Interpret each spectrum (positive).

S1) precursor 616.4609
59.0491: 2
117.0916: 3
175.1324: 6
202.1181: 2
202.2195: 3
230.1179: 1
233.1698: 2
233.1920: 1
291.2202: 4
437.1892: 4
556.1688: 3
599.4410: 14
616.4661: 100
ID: Main product ions: 599.4410 C30H63O11+, 175.1324 C9H19O3+. Ion formula C30H66NO11+; adduct and structure open. Class: Organooxygen compounds. Retention 0.6 min.

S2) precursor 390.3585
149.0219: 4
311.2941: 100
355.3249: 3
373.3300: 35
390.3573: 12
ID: Main product ions: 373.3300 C22H45O4+, 311.2941 C20H39O2+. Likely formula C22H44O4 ([M+NH4]+, ion C22H48NO4+). Class: Fatty Acyls. Retention 4.1 min.
Possible structures for C22H44O4 [M+NH4]+ (probability): 2-(2-hydroxyethoxy)ethyl octadecanoate, CCCCCCCCCCCCCCCCCC(=O)OCCOCCO: 0.49; 2-(2-hydroxyethoxy)ethyl 16-methylheptadecanoate, CC(C)CCCCCCCCCCCCCCC(=O)OCCOCCO: 0.04; none of these: 0.47

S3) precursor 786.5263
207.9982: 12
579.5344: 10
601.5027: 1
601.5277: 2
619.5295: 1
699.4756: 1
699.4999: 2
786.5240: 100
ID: Fragments: 601.5027 C35H69O7+, 207.9982 C3H8NNaO6P+. Likely formula C40H78NO10P ([M+Na]+, ion C40H78NNaO10P+). Class: Glycerophospholipids. Retention 6.1 min.

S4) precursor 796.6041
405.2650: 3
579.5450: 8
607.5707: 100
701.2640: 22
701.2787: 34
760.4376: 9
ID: PG 36:0, C42H83O10P, [M+NH4]+; phosphatidylglycerol (or its isomer BMP) by its class-specific fragments. Retention 6.9 min.

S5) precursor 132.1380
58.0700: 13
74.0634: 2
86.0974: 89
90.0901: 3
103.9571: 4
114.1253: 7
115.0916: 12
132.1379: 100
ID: Likely formula C7H17NO ([M+H]+, ion C7H18NO+). Class: Organonitrogen compounds. Retention 8.0 min.

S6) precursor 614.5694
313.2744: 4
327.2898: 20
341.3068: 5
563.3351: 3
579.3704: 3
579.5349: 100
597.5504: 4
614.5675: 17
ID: Assigned ions: 579.5349 C37H71O4+, 341.3068 C21H41O3+, 327.2898 C20H39O3+. Ion formula probably C37H76NO5+. Retention 8.4 min.

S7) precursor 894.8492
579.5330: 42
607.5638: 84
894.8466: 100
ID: Fragments: 607.5638 C39H75O4+, 579.5330 C37H71O4+. Likely formula C56H108O6 ([M+NH4]+, ion C56H112NO6+). Class: Glycerolipids. Retention 11.1 min.

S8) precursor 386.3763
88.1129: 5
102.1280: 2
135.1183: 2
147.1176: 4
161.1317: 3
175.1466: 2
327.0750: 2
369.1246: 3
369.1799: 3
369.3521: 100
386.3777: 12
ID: Peaks explained: 369.3521 C27H45+, 147.1176 C11H15+, 88.1129 C5H14N+. Ion formula C27H48N+; adduct and structure open. Class: Steroids and steroid derivatives. Retention 11.2 min.

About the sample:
Run type: standard
Material: lipid standards
Method: QTOF positive mode
Project: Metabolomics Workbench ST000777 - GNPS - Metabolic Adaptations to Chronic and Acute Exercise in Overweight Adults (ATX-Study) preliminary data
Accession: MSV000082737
